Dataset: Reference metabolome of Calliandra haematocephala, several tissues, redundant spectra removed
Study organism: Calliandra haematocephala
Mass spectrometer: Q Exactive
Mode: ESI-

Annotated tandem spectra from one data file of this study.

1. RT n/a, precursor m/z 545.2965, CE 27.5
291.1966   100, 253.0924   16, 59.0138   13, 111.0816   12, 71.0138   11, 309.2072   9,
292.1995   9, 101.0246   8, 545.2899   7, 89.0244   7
Ion formula C27H45O11-; adduct and structure open. Confidence 0.96.
Assigned peaks: 59.0138: C2H3O2- | 71.0138: C3H3O2- | 89.0244: C3H5O3- | 101.0246: C4H5O3- | 111.0816: C7H11O- | 253.0924: C9H17O8- | 291.1966: C18H27O3- | 309.2072: C18H29O4-

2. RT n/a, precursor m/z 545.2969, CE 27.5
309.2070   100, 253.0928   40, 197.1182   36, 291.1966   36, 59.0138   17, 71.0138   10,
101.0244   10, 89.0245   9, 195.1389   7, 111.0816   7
Ion formula C27H45O11-; adduct and structure open. Confidence 0.96.
Assigned peaks: 59.0138: C2H3O2- | 71.0138: C3H3O2- | 89.0245: C3H5O3- | 101.0244: C4H5O3- | 111.0816: C7H11O- | 195.1389: C12H19O2- | 197.1182: C11H17O3- | 253.0928: C9H17O8- | 291.1966: C18H27O3- | 309.2070: C18H29O4-

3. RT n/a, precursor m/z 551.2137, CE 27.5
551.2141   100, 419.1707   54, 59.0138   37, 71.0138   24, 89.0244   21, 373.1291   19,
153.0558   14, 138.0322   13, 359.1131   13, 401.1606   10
Ion C27H35O12-, likely [M-H]- of C27H36O12; structure open. Confidence 0.99.
Assigned peaks: 59.0138: C2H3O2- | 71.0138: C3H3O2- | 89.0244: C3H5O3- | 138.0322: C7H6O3-• | 153.0558: C8H9O3- | 359.1131: C19H19O7- | 373.1291: C20H21O7- | 401.1606: C22H25O7- | 419.1707: C22H27O8- | 551.2141: C27H35O12- (precursor)

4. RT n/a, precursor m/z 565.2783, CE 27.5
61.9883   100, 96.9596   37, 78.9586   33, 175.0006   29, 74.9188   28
No annotation.

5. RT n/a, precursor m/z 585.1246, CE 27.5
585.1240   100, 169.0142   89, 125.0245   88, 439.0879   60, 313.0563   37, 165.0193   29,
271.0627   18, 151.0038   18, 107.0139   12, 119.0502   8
Ion formula C28H25O14-; adduct and structure open. Confidence 1.00.
Assigned peaks: 119.0502: C8H7O- | 125.0245: C6H5O3- | 165.0193: C8H5O4- | 169.0142: C7H5O5- | 313.0563: C13H13O9- | 439.0879: C19H19O12- | 585.1240: C28H25O14- (precursor)

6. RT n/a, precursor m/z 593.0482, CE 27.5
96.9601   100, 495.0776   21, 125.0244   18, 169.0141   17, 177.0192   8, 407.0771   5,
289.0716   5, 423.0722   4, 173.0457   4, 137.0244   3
No annotation.

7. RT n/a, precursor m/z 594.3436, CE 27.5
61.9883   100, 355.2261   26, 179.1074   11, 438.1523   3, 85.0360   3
No annotation.

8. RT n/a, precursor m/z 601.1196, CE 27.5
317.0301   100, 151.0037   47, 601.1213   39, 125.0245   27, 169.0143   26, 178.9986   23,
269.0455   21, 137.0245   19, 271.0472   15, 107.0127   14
Ion C28H25O15-, likely [M-H]- of C28H26O15; structure open. Confidence 0.98.
Assigned peaks: 125.0245: C6H5O3- | 137.0245: C7H5O3- | 169.0143: C7H5O5- | 269.0455: C15H9O5- | 271.0472: C11H11O8- | 317.0301: C15H9O8- | 601.1213: C28H25O15- (precursor)

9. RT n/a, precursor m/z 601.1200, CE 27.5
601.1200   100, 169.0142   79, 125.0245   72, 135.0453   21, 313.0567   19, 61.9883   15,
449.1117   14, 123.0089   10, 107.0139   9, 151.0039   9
Ion formula C28H25O15-; adduct and structure open. Confidence 1.00.
Assigned peaks: 125.0245: C6H5O3- | 135.0453: C8H7O2- | 169.0142: C7H5O5- | 313.0567: C13H13O9- | 601.1200: C28H25O15- (precursor)

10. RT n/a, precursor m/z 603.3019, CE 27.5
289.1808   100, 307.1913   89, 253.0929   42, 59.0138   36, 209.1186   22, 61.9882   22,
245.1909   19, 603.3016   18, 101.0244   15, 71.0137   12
Ion formula C29H47O13-; adduct and structure open. Confidence 0.95.
Assigned peaks: 59.0138: C2H3O2- | 71.0137: C3H3O2- | 101.0244: C4H5O3- | 209.1186: C12H17O3- | 245.1909: C17H25O- | 253.0929: C9H17O8- | 289.1808: C18H25O3- | 307.1913: C18H27O4- | 603.3016: C29H47O13- (precursor)

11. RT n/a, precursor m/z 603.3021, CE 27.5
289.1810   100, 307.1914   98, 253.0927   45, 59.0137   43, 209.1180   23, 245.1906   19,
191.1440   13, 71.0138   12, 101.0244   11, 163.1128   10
Ion formula C29H47O13-; adduct and structure open. Confidence 0.95.
Assigned peaks: 59.0137: C2H3O2- | 71.0138: C3H3O2- | 101.0244: C4H5O3- | 163.1128: C11H15O- | 191.1440: C13H19O- | 209.1180: C12H17O3- | 245.1906: C17H25O- | 253.0927: C9H17O8- | 289.1810: C18H25O3- | 307.1914: C18H27O4-

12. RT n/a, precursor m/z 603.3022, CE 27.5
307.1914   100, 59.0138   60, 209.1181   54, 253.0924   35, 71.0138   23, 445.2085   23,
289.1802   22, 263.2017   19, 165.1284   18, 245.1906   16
Ion formula C29H47O13-; adduct and structure open. Confidence 0.96.
Assigned peaks: 59.0138: C2H3O2- | 71.0138: C3H3O2- | 165.1284: C11H17O- | 209.1181: C12H17O3- | 245.1906: C17H25O- | 253.0924: C9H17O8- | 263.2017: C17H27O2- | 307.1914: C18H27O4- | 445.2085: C21H33O10-

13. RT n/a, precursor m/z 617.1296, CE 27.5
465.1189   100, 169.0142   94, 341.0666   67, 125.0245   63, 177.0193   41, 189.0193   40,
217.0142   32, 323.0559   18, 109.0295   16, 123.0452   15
Ion C32H25O13-, likely [M-H]- of C32H26O13; structure open. Confidence 1.00.
Assigned peaks: 109.0295: C6H5O2- | 123.0452: C7H7O2- | 125.0245: C6H5O3- | 169.0142: C7H5O5- | 177.0193: C9H5O4- | 323.0559: C18H11O6- | 341.0666: C18H13O7- | 465.1189: C25H21O9-

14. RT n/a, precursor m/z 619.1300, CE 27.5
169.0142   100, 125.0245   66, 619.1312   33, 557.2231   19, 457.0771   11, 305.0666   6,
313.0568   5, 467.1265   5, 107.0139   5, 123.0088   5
Ion C28H27O16-, likely [M-H]- of C28H28O16; structure open. Confidence 0.97.
Possible structures for C28H28O16 [M-H]- (probability): O=C(OC1Cc2c(O)cc(O)cc2OC1c1cc(O)c(OC2OC(CO)C(O)C(O)C2O)c(O)c1)c1cc(O)c(O)c(O)c1 8% | O=C(OC1Cc2c(O)cc(O)cc2OC1c1cc(O)c(O)c(O)c1)c1cc(O)c(OC2OC(CO)C(O)C(O)C2O)c(O)c1 8% | O=C(OC1Cc2c(OC3OC(CO)C(O)C(O)C3O)cc(O)cc2OC1c1cc(O)c(O)c(O)c1)c1cc(O)c(O)c(O)c1 4% | none of these 80%
Assigned peaks: 125.0245: C6H5O3- | 169.0142: C7H5O5- | 305.0666: C15H13O7- | 313.0568: C13H13O9- | 457.0771: C22H17O11- | 619.1312: C28H27O16- (precursor)

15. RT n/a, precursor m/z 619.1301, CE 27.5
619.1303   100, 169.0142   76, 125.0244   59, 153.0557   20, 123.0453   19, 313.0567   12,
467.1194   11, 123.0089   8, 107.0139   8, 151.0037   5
Ion C28H27O16-, likely [M-H]- of C28H28O16; structure open. Confidence 0.99.
Assigned peaks: 123.0453: C7H7O2- | 125.0244: C6H5O3- | 153.0557: C8H9O3- | 169.0142: C7H5O5- | 313.0567: C13H13O9- | 467.1194: C21H23O12- | 619.1303: C28H27O16- (precursor)

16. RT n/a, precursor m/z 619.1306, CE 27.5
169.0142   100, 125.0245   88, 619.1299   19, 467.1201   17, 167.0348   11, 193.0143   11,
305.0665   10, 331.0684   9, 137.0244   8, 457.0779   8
Ion C28H27O16-, likely [M-H]- of C28H28O16; structure open. Confidence 0.99.
Possible structures for C28H28O16 [M-H]- (probability): O=C(OC1Cc2c(O)cc(O)cc2OC1c1cc(O)c(OC2OC(CO)C(O)C(O)C2O)c(O)c1)c1cc(O)c(O)c(O)c1 8% | O=C(OC1Cc2c(O)cc(O)cc2OC1c1cc(O)c(O)c(O)c1)c1cc(O)c(OC2OC(CO)C(O)C(O)C2O)c(O)c1 8% | O=C(OC1Cc2c(OC3OC(CO)C(O)C(O)C3O)cc(O)cc2OC1c1cc(O)c(O)c(O)c1)c1cc(O)c(O)c(O)c1 4% | none of these 80%
Assigned peaks: 125.0245: C6H5O3- | 137.0244: C7H5O3- | 167.0348: C8H7O4- | 169.0142: C7H5O5- | 193.0143: C9H5O5- | 305.0665: C15H13O7- | 331.0684: C13H15O10- | 457.0779: C22H17O11- | 467.1201: C21H23O12- | 619.1299: C28H27O16- (precursor)

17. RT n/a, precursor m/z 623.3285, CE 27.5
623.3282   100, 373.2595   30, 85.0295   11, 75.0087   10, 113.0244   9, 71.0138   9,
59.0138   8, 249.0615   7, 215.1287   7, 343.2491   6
Ion formula C29H51O14-; adduct and structure open. Confidence 0.98.
Assigned peaks: 59.0138: C2H3O2- | 71.0138: C3H3O2- | 75.0087: C2H3O3- | 85.0295: C4H5O2- | 113.0244: C5H5O3- | 215.1287: C11H19O4- | 249.0615: C9H13O8- | 343.2491: C19H35O5- | 373.2595: C20H37O6- | 623.3282: C29H51O14- (precursor)

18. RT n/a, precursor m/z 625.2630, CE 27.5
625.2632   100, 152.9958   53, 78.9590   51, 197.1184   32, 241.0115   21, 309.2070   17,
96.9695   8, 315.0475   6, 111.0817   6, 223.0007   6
Ion C27H46O14P-, likely [M-H]- of C27H47O14P; structure open. Likely class: Glycerophospholipids. Confidence 0.99.
Assigned peaks: 78.9590: O3P- | 96.9695: H2O4P- | 111.0817: C7H11O- | 152.9958: C3H6O5P- | 197.1184: C11H17O3- | 223.0007: C6H8O7P- | 241.0115: C6H10O8P- | 309.2070: C18H29O4- | 625.2632: C27H46O14P- (precursor)

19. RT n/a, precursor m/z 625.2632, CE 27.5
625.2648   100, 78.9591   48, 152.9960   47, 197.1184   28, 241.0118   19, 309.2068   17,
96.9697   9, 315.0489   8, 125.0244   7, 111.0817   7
Ion formula C27H46O14P-; adduct and structure open. Confidence 0.99.
Assigned peaks: 78.9591: O3P- | 96.9697: H2O4P- | 111.0817: C7H11O- | 125.0244: C6H5O3- | 152.9960: C3H6O5P- | 197.1184: C11H17O3- | 241.0118: C6H10O8P- | 309.2068: C18H29O4- | 315.0489: C9H16O10P- | 625.2648: C27H46O14P- (precursor)

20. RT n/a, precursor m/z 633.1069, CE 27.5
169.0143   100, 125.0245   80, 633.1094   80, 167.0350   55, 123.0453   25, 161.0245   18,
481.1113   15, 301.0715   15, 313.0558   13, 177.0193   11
Ion C28H25O17-, likely [M-H]- of C28H26O17; structure open. Confidence 0.97.
Possible structures for C28H26O17 [M-H]- (probability): CC(=O)c1c(O)cc(O)cc1OC1OC(COC(=O)c2cc(O)c(O)c(O)c2)C(O)C(O)C1OC(=O)c1cc(O)c(O)c(O)c1 (in silico) 7% | CC(=O)c1c(O)cc(OC2OC(COC(=O)c3cc(O)c(O)c(O)c3)C(O)C(O)C2OC(=O)c2cc(O)c(O)c(O)c2)cc1O (in silico) 3% | none of these 90%
Assigned peaks: 123.0453: C7H7O2- | 125.0245: C6H5O3- | 161.0245: C9H5O3- | 167.0350: C8H7O4- | 169.0143: C7H5O5- | 177.0193: C9H5O4- | 301.0715: C16H13O6- | 633.1094: C28H25O17- (precursor)

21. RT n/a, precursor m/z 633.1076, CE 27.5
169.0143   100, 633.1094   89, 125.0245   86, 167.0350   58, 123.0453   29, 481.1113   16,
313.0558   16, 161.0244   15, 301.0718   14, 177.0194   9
Ion C28H25O17-, likely [M-H]- of C28H26O17; structure open. Likely class: Organooxygen compounds. Confidence 0.98.
Possible structures for C28H26O17 [M-H]- (probability): CC(=O)c1c(O)cc(O)cc1OC1OC(COC(=O)c2cc(O)c(O)c(O)c2)C(O)C(O)C1OC(=O)c1cc(O)c(O)c(O)c1 (in silico) 7% | CC(=O)c1c(O)cc(OC2OC(COC(=O)c3cc(O)c(O)c(O)c3)C(O)C(O)C2OC(=O)c2cc(O)c(O)c(O)c2)cc1O (in silico) 3% | none of these 90%
Assigned peaks: 123.0453: C7H7O2- | 125.0245: C6H5O3- | 161.0244: C9H5O3- | 167.0350: C8H7O4- | 169.0143: C7H5O5- | 177.0194: C9H5O4- | 301.0718: C16H13O6- | 633.1094: C28H25O17- (precursor)

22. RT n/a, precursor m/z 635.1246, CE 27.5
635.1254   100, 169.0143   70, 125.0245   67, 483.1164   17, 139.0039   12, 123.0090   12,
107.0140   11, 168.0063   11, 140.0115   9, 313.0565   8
Ion C28H27O17-, likely [M-H]- of C28H28O17; structure open. Confidence 1.00.
Assigned peaks: 125.0245: C6H5O3- | 140.0115: C6H4O4-• | 168.0063: C7H4O5-• | 169.0143: C7H5O5- | 313.0565: C13H13O9- | 483.1164: C21H23O13- | 635.1254: C28H27O17- (precursor)

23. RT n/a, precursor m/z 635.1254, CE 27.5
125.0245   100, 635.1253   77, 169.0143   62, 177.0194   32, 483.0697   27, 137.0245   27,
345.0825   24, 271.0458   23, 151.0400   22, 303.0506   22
Ion C28H27O17-, likely [M-H]- of C28H28O17; structure open. Confidence 1.00.
Assigned peaks: 125.0245: C6H5O3- | 137.0245: C7H5O3- | 151.0400: C8H7O3- | 169.0143: C7H5O5- | 177.0194: C9H5O4- | 271.0458: C11H11O8- | 303.0506: C15H11O7- | 345.0825: C14H17O10- | 635.1253: C28H27O17- (precursor)

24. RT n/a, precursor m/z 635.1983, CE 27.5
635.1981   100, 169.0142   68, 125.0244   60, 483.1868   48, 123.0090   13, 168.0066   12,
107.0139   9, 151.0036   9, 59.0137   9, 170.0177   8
Ion C30H35O15-, likely [M-H]- of C30H36O15; structure open. Confidence 0.94.
Possible structures for C30H36O15 [M-H]- (probability): CC(C)(O)C1CC=C(COC2OC(COC(=O)c3cc(O)c(O)c(O)c3)C(OC(=O)c3cc(O)c(O)c(O)c3)C(O)C2O)CC1 11% | none of these 89%
Assigned peaks: 59.0137: C2H3O2- | 125.0244: C6H5O3- | 168.0066: C7H4O5-• | 169.0142: C7H5O5- | 483.1868: C23H31O11- | 635.1981: C30H35O15- (precursor)

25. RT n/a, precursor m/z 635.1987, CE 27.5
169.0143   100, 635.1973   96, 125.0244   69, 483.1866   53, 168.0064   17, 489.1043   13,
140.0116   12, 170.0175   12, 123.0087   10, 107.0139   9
Ion C30H35O15-, likely [M-H]- of C30H36O15; structure open. Confidence 0.92.
Possible structures for C30H36O15 [M-H]- (probability): CC(C)(O)C1CC=C(COC2OC(COC(=O)c3cc(O)c(O)c(O)c3)C(OC(=O)c3cc(O)c(O)c(O)c3)C(O)C2O)CC1 11% | none of these 89%
Assigned peaks: 125.0244: C6H5O3- | 140.0116: C6H4O4-• | 168.0064: C7H4O5-• | 169.0143: C7H5O5- | 483.1866: C23H31O11- | 489.1043: C23H21O12- | 635.1973: C30H35O15- (precursor)

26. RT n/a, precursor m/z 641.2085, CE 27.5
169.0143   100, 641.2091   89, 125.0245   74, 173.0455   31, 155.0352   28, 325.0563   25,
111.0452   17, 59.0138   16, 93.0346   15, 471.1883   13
Ion C29H37O16-, likely [M-H]- of C29H38O16; structure open. Confidence 0.99.
Assigned peaks: 59.0138: C2H3O2- | 93.0346: C6H5O- | 111.0452: C6H7O2- | 125.0245: C6H5O3- | 155.0352: C7H7O4- | 169.0143: C7H5O5- | 173.0455: C7H9O5- | 325.0563: C14H13O9- | 471.1883: C22H31O11- | 641.2091: C29H37O16- (precursor)

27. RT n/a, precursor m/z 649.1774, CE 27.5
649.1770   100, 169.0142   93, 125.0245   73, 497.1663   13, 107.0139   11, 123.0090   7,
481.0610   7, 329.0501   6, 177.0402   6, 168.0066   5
Ion C30H33O16-, likely [M-H]- of C30H34O16; structure open. Confidence 1.00.
Assigned peaks: 125.0245: C6H5O3- | 169.0142: C7H5O5- | 177.0402: C6H9O6- | 497.1663: C23H29O12- | 649.1770: C30H33O16- (precursor)

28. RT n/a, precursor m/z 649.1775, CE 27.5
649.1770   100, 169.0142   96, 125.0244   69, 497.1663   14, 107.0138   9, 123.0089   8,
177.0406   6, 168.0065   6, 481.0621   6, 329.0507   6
Ion C30H33O16-, likely [M-H]- of C30H34O16; structure open. Confidence 1.00.
Assigned peaks: 125.0244: C6H5O3- | 169.0142: C7H5O5- | 177.0406: C6H9O6- | 481.0621: C20H17O14- | 497.1663: C23H29O12- | 649.1770: C30H33O16- (precursor)

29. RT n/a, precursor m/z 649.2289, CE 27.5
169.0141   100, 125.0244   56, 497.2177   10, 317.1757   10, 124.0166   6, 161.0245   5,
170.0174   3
Ion C35H37O12-, likely [M-H]- of C35H38O12; structure open. Confidence 1.00.
Assigned peaks: 125.0244: C6H5O3- | 161.0245: C9H5O3- | 169.0141: C7H5O5- | 317.1757: C19H25O4- | 497.2177: C28H33O8-

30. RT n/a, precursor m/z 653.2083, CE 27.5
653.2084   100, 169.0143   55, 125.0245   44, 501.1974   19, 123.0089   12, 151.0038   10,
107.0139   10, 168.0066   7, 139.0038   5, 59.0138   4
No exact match. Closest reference: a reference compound, CCCCC(OC1OC(COC(=O)c2cc(O)c(O)c(O)c2)C(OC(=O)c2cc(O)c(O)c(O)c2)C(O)C1O)C(C)CC(=O)O ([M-H]- 639.1931), shifted by +14.0157 (+CH2). 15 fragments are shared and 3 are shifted. That gives C30H38O16 ([M-H]-). Suggests one more CH2 (methylated form or homolog). The link is tentative.
Assigned peaks: 59.0138: C2H3O2- | 125.0245: C6H5O3- | 168.0066: C7H4O5-• | 169.0143: C7H5O5- | 501.1974: C23H33O12- | 653.2084: C30H37O16- (precursor)

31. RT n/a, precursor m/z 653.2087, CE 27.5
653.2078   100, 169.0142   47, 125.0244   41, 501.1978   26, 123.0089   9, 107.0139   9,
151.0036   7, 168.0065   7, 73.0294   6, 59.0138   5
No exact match. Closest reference: a known compound, CCCCC(OC1OC(COC(=O)c2cc(O)c(O)c(O)c2)C(OC(=O)c2cc(O)c(O)c(O)c2)C(O)C1O)C(C)CC(=O)O ([M-H]- 639.1931), shifted by +14.0157 (+CH2). 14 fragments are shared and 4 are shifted. Likely C30H38O16, observed as [M-H]-. The scaffold is a hypothesis.
Assigned peaks: 59.0138: C2H3O2- | 73.0294: C3H5O2- | 125.0244: C6H5O3- | 168.0065: C7H4O5-• | 169.0142: C7H5O5- | 501.1978: C23H33O12- | 653.2078: C30H37O16- (precursor)

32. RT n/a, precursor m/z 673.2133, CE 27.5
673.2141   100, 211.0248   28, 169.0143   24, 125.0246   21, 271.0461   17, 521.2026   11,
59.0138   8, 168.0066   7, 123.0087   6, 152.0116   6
Ion C33H37O15-, likely [M-H]- of C33H38O15; structure open. Confidence 0.98.
Assigned peaks: 59.0138: C2H3O2- | 125.0246: C6H5O3- | 152.0116: C7H4O4-• | 168.0066: C7H4O5-• | 169.0143: C7H5O5- | 211.0248: C9H7O6- | 271.0461: C11H11O8- | 521.2026: C26H33O11- | 673.2141: C33H37O15- (precursor)

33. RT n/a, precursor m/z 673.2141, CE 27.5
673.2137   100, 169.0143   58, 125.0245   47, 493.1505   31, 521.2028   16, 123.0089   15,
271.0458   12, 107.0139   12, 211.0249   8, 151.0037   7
Ion C33H37O15-, likely [M-H]- of C33H38O15; structure open. Confidence 0.95.
Assigned peaks: 125.0245: C6H5O3- | 169.0143: C7H5O5- | 211.0249: C9H7O6- | 271.0458: C11H11O8- | 493.1505: C27H25O9- | 521.2028: C26H33O11- | 673.2137: C33H37O15- (precursor)

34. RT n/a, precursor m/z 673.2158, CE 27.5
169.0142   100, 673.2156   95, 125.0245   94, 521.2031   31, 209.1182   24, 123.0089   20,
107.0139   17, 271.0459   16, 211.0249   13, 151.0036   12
Ion C33H37O15-, likely [M-H]- of C33H38O15; structure open. Confidence 0.96.
Assigned peaks: 125.0245: C6H5O3- | 169.0142: C7H5O5- | 209.1182: C12H17O3- | 211.0249: C9H7O6- | 271.0459: C11H11O8- | 521.2031: C26H33O11- | 673.2156: C33H37O15- (precursor)

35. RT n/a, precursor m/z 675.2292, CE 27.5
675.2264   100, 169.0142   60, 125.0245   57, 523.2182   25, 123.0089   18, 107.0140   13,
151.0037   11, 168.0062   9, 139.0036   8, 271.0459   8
Ion C33H39O15-, likely [M-H]- of C33H40O15; structure open. Confidence 0.98.
Assigned peaks: 125.0245: C6H5O3- | 168.0062: C7H4O5-• | 169.0142: C7H5O5- | 271.0459: C11H11O8- | 523.2182: C26H35O11- | 675.2264: C33H39O15- (precursor)

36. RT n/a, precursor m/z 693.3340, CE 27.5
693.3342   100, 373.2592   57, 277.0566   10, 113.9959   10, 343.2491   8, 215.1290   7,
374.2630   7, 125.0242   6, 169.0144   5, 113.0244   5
Best ion formula, uncertain: C32H53O16-. Confidence 0.63.
Assigned peaks: 113.0244: C5H5O3- | 113.9959: C4H2O4-• | 125.0242: C6H5O3- | 169.0144: C7H5O5- | 215.1290: C11H19O4- | 277.0566: C10H13O9- | 343.2491: C19H35O5- | 373.2592: C20H37O6- | 693.3342: C32H53O16- (precursor)

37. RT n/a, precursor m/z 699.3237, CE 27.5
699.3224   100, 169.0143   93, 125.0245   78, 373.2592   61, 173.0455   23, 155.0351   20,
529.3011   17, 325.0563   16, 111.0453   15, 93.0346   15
Ion C34H51O15-, likely [M-H]- of C34H52O15; structure open. Confidence 0.86.
Assigned peaks: 93.0346: C6H5O- | 111.0453: C6H7O2- | 125.0245: C6H5O3- | 155.0351: C7H7O4- | 169.0143: C7H5O5- | 173.0455: C7H9O5- | 325.0563: C14H13O9- | 373.2592: C20H37O6- | 529.3011: C27H45O10- | 699.3224: C34H51O15- (precursor)

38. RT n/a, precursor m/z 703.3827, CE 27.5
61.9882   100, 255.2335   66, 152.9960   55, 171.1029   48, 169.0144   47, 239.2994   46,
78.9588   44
Not annotated.
